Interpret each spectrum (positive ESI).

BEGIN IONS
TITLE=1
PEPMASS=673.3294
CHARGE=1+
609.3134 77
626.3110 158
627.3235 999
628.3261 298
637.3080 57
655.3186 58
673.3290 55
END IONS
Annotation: The ion is best explained as C39H46FN2O7+. Retention time: 7.0 min.
Fragment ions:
- 673.3290 C39H46FN2O7+ (precursor)
- 655.3186 C39H44FN2O6+ (H2O lost)
- 637.3080 C39H42FN2O5+ (2 H2O lost)
- 627.3235 C38H44FN2O5+ (CH2O2 lost)
- 626.3110 C38H44NO7+ (CH2FN lost)
- 609.3134 C38H42FN2O4+ (CH2O2 + H2O lost)

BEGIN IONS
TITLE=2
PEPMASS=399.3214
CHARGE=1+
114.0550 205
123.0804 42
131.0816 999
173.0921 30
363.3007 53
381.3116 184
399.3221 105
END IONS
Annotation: Composition C22H43N2O4+; not identified further. Confidence 0.95. Retention time: 6.4 min.
Fragment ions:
- 399.3221 C22H43N2O4+ (precursor)
- 381.3116 C22H41N2O3+ (H2O lost)
- 363.3007 C22H39N2O2+ (2 H2O lost)
- 131.0816 C5H11N2O2+
- 123.0804 C8H11O+
- 114.0550 C5H8NO2+

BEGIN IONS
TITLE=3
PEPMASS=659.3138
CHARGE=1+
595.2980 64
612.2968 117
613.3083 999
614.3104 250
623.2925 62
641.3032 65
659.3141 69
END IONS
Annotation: Unknown. Retention time: 6.5 min.

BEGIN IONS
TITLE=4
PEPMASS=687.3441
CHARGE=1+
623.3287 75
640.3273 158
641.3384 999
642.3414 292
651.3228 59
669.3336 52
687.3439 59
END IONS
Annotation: Formula only (level 4): ion C30H46F3N8O7+; adduct uncertain. Retention time: 7.2 min.
Fragment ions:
- 687.3439 C30H46F3N8O7+ (precursor)
- 669.3336 C30H44F3N8O6+ (H2O lost)
- 651.3228 C30H42F3N8O5+ (2 H2O lost)
- 641.3384 C29H44F3N8O5+ (CH2O2 lost)
- 640.3273 C29H44F2N7O7+ (CH2FN lost)
- 623.3287 C29H42F3N8O4+ (CH2O2 + H2O lost)

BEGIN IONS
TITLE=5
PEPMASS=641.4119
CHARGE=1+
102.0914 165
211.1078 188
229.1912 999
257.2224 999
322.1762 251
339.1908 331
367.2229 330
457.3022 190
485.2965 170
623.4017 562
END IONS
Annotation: Ion C32H57N4O9+, likely [M+H]+ of C32H56N4O9; structure open. Confidence 0.98. Retention time: 6.4 min.
Fragment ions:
- 623.4017 C32H55N4O8+ (H2O lost)
- 485.2965 C23H41N4O7+
- 457.3022 C22H41N4O6+
- 367.2229 C19H31N2O5+
- 339.1908 C17H27N2O5+
- 322.1762 C16H24N3O4+
- 257.2224 C14H29N2O2+
- 229.1912 C12H25N2O2+
- 211.1078 C10H15N2O3+
- 102.0914 C5H12NO+

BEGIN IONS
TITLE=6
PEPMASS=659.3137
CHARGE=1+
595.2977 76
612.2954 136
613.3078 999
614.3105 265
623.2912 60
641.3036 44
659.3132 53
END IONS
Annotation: Formula only (level 4): C28H41F3N8O7, [M+H]+. Retention time: 6.6 min.
Fragment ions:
- 659.3132 C28H42F3N8O7+ (precursor)
- 641.3036 C28H40F3N8O6+ (H2O lost)
- 623.2912 C28H38F3N8O5+ (2 H2O lost)
- 613.3078 C27H40F3N8O5+ (CH2O2 lost)
- 612.2954 C27H40F2N7O7+ (CH2FN lost)
- 595.2977 C27H38F3N8O4+ (CH2O2 + H2O lost)

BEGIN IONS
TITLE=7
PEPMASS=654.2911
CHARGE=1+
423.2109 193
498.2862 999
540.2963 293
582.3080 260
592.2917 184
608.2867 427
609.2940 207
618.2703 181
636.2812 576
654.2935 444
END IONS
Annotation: Ion C35H43F2N3O5P+; neutral C35H42F2N3O5P, RDBE 16; structure open. Retention time: 6.4 min.
Fragment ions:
- 654.2935 C35H43F2N3O5P+ (precursor)
- 636.2812 C35H41F2N3O4P+ (H2O lost)
- 618.2703 C35H39F2N3O3P+ (2 H2O lost)
- 609.2940 C34H42F2N3O3P+•
- 608.2867 C34H41F2N3O3P+ (CH2O2 lost)

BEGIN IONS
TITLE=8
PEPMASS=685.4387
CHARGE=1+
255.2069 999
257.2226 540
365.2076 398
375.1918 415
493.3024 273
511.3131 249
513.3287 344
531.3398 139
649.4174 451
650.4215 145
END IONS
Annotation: Ion C34H61N4O10+, likely [M+H]+ of C34H60N4O10; structure open. Confidence 0.98. Retention time: 6.7 min.
Fragment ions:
- 649.4174 C34H57N4O8+ (2 H2O lost)
- 531.3398 C25H47N4O8+
- 513.3287 C25H45N4O7+
- 511.3131 C25H43N4O7+
- 375.1918 C20H27N2O5+
- 365.2076 C19H29N2O5+
- 257.2226 C14H29N2O2+
- 255.2069 C14H27N2O2+

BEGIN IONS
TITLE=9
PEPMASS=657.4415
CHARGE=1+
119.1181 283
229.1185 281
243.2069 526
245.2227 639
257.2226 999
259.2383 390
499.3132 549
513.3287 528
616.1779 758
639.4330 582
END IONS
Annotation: Ion C33H61N4O9+, likely [M+H]+ of C33H60N4O9; structure open. Class: Fatty Acyls. Confidence 0.97. Retention time: 7.0 min.
Fragment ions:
- 639.4330 C33H59N4O8+ (H2O lost)
- 513.3287 C25H45N4O7+
- 499.3132 C24H43N4O7+
- 259.2383 C14H31N2O2+
- 257.2226 C14H29N2O2+
- 245.2227 C13H29N2O2+
- 243.2069 C13H27N2O2+
- 229.1185 C10H17N2O4+
- 119.1181 C5H15N2O+

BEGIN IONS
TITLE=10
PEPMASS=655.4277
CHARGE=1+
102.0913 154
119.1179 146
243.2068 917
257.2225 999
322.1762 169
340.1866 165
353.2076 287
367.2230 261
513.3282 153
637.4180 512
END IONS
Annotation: Ion C33H59N4O9+, likely [M+H]+ of C33H58N4O9; structure open. Class: Fatty Acyls. Confidence 0.98. Retention time: 6.8 min.
Fragment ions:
- 637.4180 C33H57N4O8+ (H2O lost)
- 513.3282 C25H45N4O7+
- 367.2230 C19H31N2O5+
- 353.2076 C18H29N2O5+
- 340.1866 C16H26N3O5+
- 322.1762 C16H24N3O4+
- 257.2225 C14H29N2O2+
- 243.2068 C13H27N2O2+
- 119.1179 C5H15N2O+
- 102.0913 C5H12NO+

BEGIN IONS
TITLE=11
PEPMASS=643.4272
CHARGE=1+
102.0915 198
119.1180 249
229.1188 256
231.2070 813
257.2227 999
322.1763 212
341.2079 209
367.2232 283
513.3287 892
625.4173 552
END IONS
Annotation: Ion C32H59N4O9+, likely [M+H]+ of C32H58N4O9; structure open. Class: Fatty Acyls. Confidence 0.97. Retention time: 6.8 min.
Fragment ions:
- 625.4173 C32H57N4O8+ (H2O lost)
- 513.3287 C25H45N4O7+
- 367.2232 C19H31N2O5+
- 341.2079 C17H29N2O5+
- 322.1763 C16H24N3O4+
- 257.2227 C14H29N2O2+
- 231.2070 C12H27N2O2+
- 229.1188 C10H17N2O4+
- 119.1180 C5H15N2O+
- 102.0915 C5H12NO+

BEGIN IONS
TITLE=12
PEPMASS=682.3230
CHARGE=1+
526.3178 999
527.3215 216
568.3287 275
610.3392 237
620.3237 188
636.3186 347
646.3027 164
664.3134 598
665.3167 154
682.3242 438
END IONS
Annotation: Formula C36H42F3N5O5 ([M+H]+), rings plus double bonds: 17. No structure assigned. Retention time: 6.8 min.
Fragment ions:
- 682.3242 C36H43F3N5O5+ (precursor)
- 664.3134 C36H41F3N5O4+ (H2O lost)
- 646.3027 C36H39F3N5O3+ (2 H2O lost)
- 636.3186 C35H41F3N5O3+ (CH2O2 lost)
- 610.3392 C34H43F3N5O2+ (C2O3 lost)

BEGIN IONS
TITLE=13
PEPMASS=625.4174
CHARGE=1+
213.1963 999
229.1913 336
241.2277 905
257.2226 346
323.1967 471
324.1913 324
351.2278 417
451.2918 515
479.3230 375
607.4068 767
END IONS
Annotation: Ion C32H57N4O8+, likely [M+H]+ of C32H56N4O8; structure open. Confidence 0.85. Retention time: 6.4 min.
Fragment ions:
- 607.4068 C32H55N4O7+ (H2O lost)
- 479.3230 C25H43N4O5+
- 451.2918 C23H39N4O5+
- 351.2278 C19H31N2O4+
- 324.1913 C16H26N3O4+
- 323.1967 C17H27N2O4+
- 257.2226 C14H29N2O2+
- 241.2277 C14H29N2O+
- 229.1913 C12H25N2O2+
- 213.1963 C12H25N2O+

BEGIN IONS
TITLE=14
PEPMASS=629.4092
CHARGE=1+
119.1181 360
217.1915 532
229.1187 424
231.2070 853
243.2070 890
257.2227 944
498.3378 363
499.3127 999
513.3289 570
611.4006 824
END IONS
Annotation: Ion C31H57N4O9+, likely [M+H]+ of C31H56N4O9; structure open. Confidence 0.97. Retention time: 6.5 min.
Fragment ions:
- 611.4006 C31H55N4O8+ (H2O lost)
- 513.3289 C25H45N4O7+
- 499.3127 C24H43N4O7+
- 498.3378 C22H48N3O9+
- 257.2227 C14H29N2O2+
- 243.2070 C13H27N2O2+
- 231.2070 C12H27N2O2+
- 229.1187 C10H17N2O4+
- 217.1915 C11H25N2O2+
- 119.1181 C5H15N2O+

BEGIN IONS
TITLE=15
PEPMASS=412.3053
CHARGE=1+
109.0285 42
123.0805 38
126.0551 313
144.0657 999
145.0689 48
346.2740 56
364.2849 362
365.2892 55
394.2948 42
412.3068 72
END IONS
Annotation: Composition C23H42NO5+; not identified further. Confidence 0.99. Retention time: 6.7 min.
Fragment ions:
- 412.3068 C23H42NO5+ (precursor)
- 394.2948 C23H40NO4+ (H2O lost)
- 364.2849 C22H38NO3+ (CH4O2 lost)
- 346.2740 C22H36NO2+ (CH6O3 lost)
- 144.0657 C6H10NO3+
- 126.0551 C6H8NO2+
- 109.0285 C6H5O2+

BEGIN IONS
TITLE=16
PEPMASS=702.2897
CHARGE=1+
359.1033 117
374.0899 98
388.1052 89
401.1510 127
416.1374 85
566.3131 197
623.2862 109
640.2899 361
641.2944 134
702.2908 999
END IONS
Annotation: Formula only (level 4): C32H40FN7O10, [M+H]+. Retention time: 7.1 min.
Fragment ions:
- 702.2908 C32H41FN7O10+ (precursor)
- 640.2899 C31H39FN7O7+ (CH2O3 lost)
- 566.3131 C31H41FN5O4+
- 416.1374 C19H19FN5O5+

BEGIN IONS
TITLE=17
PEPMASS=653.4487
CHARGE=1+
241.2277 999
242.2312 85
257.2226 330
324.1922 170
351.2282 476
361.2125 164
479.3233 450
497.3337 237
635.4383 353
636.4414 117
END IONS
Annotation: Ion C34H61N4O8+, likely [M+H]+ of C34H60N4O8; structure open. Confidence 0.87. Retention time: 7.0 min.
Fragment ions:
- 635.4383 C34H59N4O7+ (H2O lost)
- 497.3337 C25H45N4O6+
- 479.3233 C25H43N4O5+
- 361.2125 C20H29N2O4+
- 351.2282 C19H31N2O4+
- 324.1922 C16H26N3O4+
- 257.2226 C14H29N2O2+
- 241.2277 C14H29N2O+

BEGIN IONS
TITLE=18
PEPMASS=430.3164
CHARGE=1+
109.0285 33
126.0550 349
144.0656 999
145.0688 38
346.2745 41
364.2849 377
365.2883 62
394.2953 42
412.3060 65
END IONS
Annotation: Composition C23H44NO6+; not identified further. Confidence 1.00. Retention time: 6.8 min.
Fragment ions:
- 412.3060 C23H42NO5+ (H2O lost)
- 394.2953 C23H40NO4+ (2 H2O lost)
- 364.2849 C22H38NO3+ (CH6O3 lost)
- 346.2745 C22H36NO2+ (CH8O4 lost)
- 144.0656 C6H10NO3+
- 126.0550 C6H8NO2+

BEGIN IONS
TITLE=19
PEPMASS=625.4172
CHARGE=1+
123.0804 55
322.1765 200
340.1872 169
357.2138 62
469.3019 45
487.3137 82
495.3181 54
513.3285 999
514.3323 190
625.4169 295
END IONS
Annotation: Ion formula probably C32H57N4O8+. Confidence 0.72. Retention time: 6.9 min.
Fragment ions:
- 625.4169 C32H57N4O8+ (precursor)
- 513.3285 C25H45N4O7+
- 495.3181 C25H43N4O6+
- 487.3137 C23H43N4O7+
- 469.3019 C23H41N4O6+
- 357.2138 C16H29N4O5+
- 340.1872 C16H26N3O5+
- 322.1765 C16H24N3O4+
- 123.0804 C8H11O+

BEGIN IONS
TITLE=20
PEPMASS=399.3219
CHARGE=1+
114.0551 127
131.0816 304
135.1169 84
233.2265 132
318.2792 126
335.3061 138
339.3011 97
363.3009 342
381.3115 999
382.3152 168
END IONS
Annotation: Ion C22H43N2O4+, likely [M+H]+ of C22H42N2O4; structure open. Confidence 0.94. Retention time: 6.9 min.
Fragment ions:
- 381.3115 C22H41N2O3+ (H2O lost)
- 363.3009 C22H39N2O2+ (2 H2O lost)
- 339.3011 C20H39N2O2+ (C2H4O2 lost)
- 335.3061 C21H39N2O+ (CH2O2 + H2O lost)
- 318.2792 C21H36NO+ (CH7NO3 lost)
- 233.2265 C17H29+
- 135.1169 C10H15+
- 131.0816 C5H11N2O2+
- 114.0551 C5H8NO2+

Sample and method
Organism or sample type: Bacillus sp. OV752
Acquired on: Q Exactive
Material: culture supernatant
Strain: Bacillus sp. OV752
Extract: methanol-water (1:1)
Method: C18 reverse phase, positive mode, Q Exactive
Medium: R2A
Study: Populus trees 153 microbial isolates
